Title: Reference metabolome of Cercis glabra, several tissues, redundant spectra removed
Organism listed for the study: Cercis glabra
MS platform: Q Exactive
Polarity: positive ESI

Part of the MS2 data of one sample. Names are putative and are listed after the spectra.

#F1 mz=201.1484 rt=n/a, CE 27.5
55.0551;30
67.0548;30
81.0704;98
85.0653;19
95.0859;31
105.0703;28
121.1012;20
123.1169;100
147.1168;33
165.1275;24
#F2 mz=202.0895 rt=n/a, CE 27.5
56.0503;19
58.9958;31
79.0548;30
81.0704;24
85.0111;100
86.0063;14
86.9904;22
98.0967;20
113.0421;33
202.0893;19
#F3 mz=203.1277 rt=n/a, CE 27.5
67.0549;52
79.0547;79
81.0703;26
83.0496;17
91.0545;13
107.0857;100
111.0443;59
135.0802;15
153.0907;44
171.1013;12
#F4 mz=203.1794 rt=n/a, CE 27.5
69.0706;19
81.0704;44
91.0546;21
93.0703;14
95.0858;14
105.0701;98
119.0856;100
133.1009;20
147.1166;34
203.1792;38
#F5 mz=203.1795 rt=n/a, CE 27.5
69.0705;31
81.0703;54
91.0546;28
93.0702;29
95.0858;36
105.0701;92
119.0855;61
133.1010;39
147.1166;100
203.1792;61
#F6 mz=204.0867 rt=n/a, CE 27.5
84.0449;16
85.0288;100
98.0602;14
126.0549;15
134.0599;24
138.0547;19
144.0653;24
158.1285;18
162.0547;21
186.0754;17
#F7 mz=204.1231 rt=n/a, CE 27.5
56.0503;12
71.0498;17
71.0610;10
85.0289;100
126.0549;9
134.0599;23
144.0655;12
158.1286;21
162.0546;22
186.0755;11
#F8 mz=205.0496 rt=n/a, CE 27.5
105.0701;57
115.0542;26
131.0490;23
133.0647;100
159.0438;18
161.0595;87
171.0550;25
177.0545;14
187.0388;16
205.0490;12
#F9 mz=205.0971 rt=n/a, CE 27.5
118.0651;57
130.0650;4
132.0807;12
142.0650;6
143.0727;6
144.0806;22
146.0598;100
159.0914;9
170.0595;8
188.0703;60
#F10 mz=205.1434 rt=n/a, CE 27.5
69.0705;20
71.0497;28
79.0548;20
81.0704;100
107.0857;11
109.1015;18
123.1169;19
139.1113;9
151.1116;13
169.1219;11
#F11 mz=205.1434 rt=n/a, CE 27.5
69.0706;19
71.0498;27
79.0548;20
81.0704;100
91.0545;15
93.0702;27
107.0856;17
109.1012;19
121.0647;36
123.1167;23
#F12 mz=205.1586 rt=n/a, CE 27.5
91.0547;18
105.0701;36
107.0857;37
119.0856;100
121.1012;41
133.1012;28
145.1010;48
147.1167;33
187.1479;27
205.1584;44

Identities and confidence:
F1 (201.1484): Likely formula C11H20O3 ([M+H]+, ion C11H21O3+). (p = 0.85).
Assigned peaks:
  55.0551 = C4H7+
  67.0548 = C5H7+
  81.0704 = C6H9+
  85.0653 = C5H9O+
  95.0859 = C7H11+
  105.0703 = C8H9+ (C3H12O3 lost)
  121.1012 = C9H13+ (C2H8O3 lost)
  123.1169 = C9H15+ (C2H6O3 lost)
  147.1168 = C11H15+ (3 H2O lost)
  165.1275 = C11H17O+ (2 H2O lost)
F2 (202.0895): Ion formula C9H16NO2S+; adduct and structure open. (p = 0.99).
Assigned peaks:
  56.0503 = C3H6N+
  58.9958 = C2H3S+
  79.0548 = C6H7+
  81.0704 = C6H9+
  85.0111 = C4H5S+
  86.0063 = C3H4NS+
  86.9904 = C3H3OS+
  98.0967 = C6H12N+
  113.0421 = C6H9S+ (C3H7NO2 lost)
  202.0893 = C9H16NO2S+ (precursor)
F3 (203.1277): Likely formula C10H18O4 ([M+H]+, ion C10H19O4+). (p = 0.93).
Assigned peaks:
  67.0549 = C5H7+
  79.0547 = C6H7+
  81.0703 = C6H9+
  83.0496 = C5H7O+
  91.0545 = C7H7+
  107.0857 = C8H11+ (C2H8O4 lost)
  111.0443 = C6H7O2+ (C4H12O2 lost)
  135.0802 = C9H11O+ (CH8O3 lost)
  153.0907 = C9H13O2+ (CH6O2 lost)
  171.1013 = C9H15O3+ (CH4O lost)
F4 (203.1794): Ion formula C15H23+; adduct and structure open. (p = 1.00).
Assigned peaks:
  69.0706 = C5H9+
  81.0704 = C6H9+
  91.0546 = C7H7+
  93.0703 = C7H9+
  95.0858 = C7H11+
  105.0701 = C8H9+ (C7H14 lost)
  119.0856 = C9H11+ (C6H12 lost)
  133.1009 = C10H13+ (C5H10 lost)
  147.1166 = C11H15+ (C4H8 lost)
  203.1792 = C15H23+ (precursor)
F5 (203.1795): Ion formula C15H23+; adduct and structure open. (p = 1.00).
Assigned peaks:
  69.0705 = C5H9+
  81.0703 = C6H9+
  91.0546 = C7H7+
  93.0702 = C7H9+
  95.0858 = C7H11+
  105.0701 = C8H9+ (C7H14 lost)
  119.0855 = C9H11+ (C6H12 lost)
  133.1010 = C10H13+ (C5H10 lost)
  147.1166 = C11H15+ (C4H8 lost)
  203.1792 = C15H23+ (precursor)
F6 (204.0867): Ion formula C8H14NO5+; adduct and structure open.
Assigned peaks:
  84.0449 = C4H6NO+
  85.0288 = C4H5O2+
  98.0602 = C5H8NO+
  126.0549 = C6H8NO2+ (C2H6O3 lost)
  138.0547 = C7H8NO2+ (CH6O3 lost)
  144.0653 = C6H10NO3+ (C2H4O2 lost)
  186.0754 = C8H12NO4+ (H2O lost)
F7 (204.1231): Ion formula C9H18NO4+; adduct and structure open. (p = 1.00).
Assigned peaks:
  56.0503 = C3H6N+
  71.0498 = C4H7O+
  85.0289 = C4H5O2+
  126.0549 = C6H8NO2+ (C3H10O2 lost)
  134.0599 = C8H8NO+ (CH10O3 lost)
  144.0655 = C6H10NO3+ (C3H8O lost)
F8 (205.0496): Ion formula C11H9O4+; adduct and structure open. (p = 1.00).
Assigned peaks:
  105.0701 = C8H9+ (C3O4 lost)
  115.0542 = C9H7+ (C2H2O4 lost)
  131.0490 = C9H7O+ (C2H2O3 lost)
  133.0647 = C9H9O+ (C2O3 lost)
  159.0438 = C10H7O2+ (CH2O2 lost)
  161.0595 = C10H9O2+ (CO2 lost)
  177.0545 = C10H9O3+ (CO lost)
  187.0388 = C11H7O3+ (H2O lost)
  205.0490 = C11H9O4+ (precursor)
F9 (205.0971): [M+H]+ of Tryptophan (C11H12N2O2); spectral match. NC(Cc1c[nH]c2ccccc12)C(=O)O.
Assigned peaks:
  118.0651 = C8H8N+ (C3H5NO2 lost)
  130.0650 = C9H8N+ indolylmethyl (quinolinium)
  132.0807 = C9H10N+ (C2H3NO2 lost)
  142.0650 = C10H8N+ (CH5NO2 lost)
  144.0806 = C10H10N+ (CH3NO2 lost)
  146.0598 = C9H8NO+ (C2H5NO lost)
  159.0914 = C10H11N2+ tryptophan immonium
  170.0595 = C11H8NO+ (H2O + NH3 lost)
  188.0703 = C11H10NO2+ (NH3 lost)
F10 (205.1434): Likely formula C10H20O4 ([M+H]+, ion C10H21O4+).
Assigned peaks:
  69.0705 = C5H9+
  71.0497 = C4H7O+
  79.0548 = C6H7+
  81.0704 = C6H9+
  107.0857 = C8H11+ (C2H10O4 lost)
  109.1015 = C8H13+ (C2H8O4 lost)
  123.1169 = C9H15+ (CH6O4 lost)
  139.1113 = C9H15O+ (CH6O3 lost)
  151.1116 = C10H15O+ (3 H2O lost)
  169.1219 = C10H17O2+ (2 H2O lost)
F11 (205.1434): Likely formula C10H20O4 ([M+H]+, ion C10H21O4+).
Assigned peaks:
  69.0706 = C5H9+
  71.0498 = C4H7O+
  79.0548 = C6H7+
  81.0704 = C6H9+
  91.0545 = C7H7+
  93.0702 = C7H9+
  107.0856 = C8H11+ (C2H10O4 lost)
  109.1012 = C8H13+ (C2H8O4 lost)
  121.0647 = C8H9O+ (C2H12O3 lost)
  123.1167 = C9H15+ (CH6O4 lost)
F12 (205.1586): Ion formula C14H21O+; adduct and structure open. (p = 1.00).
Assigned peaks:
  91.0547 = C7H7+
  105.0701 = C8H9+
  107.0857 = C8H11+ (C6H10O lost)
  119.0856 = C9H11+ (C5H10O lost)
  121.1012 = C9H13+ (C5H8O lost)
  133.1012 = C10H13+ (C4H8O lost)
  145.1010 = C11H13+ (C3H8O lost)
  147.1167 = C11H15+ (C3H6O lost)
  187.1479 = C14H19+ (H2O lost)
  205.1584 = C14H21O+ (precursor)
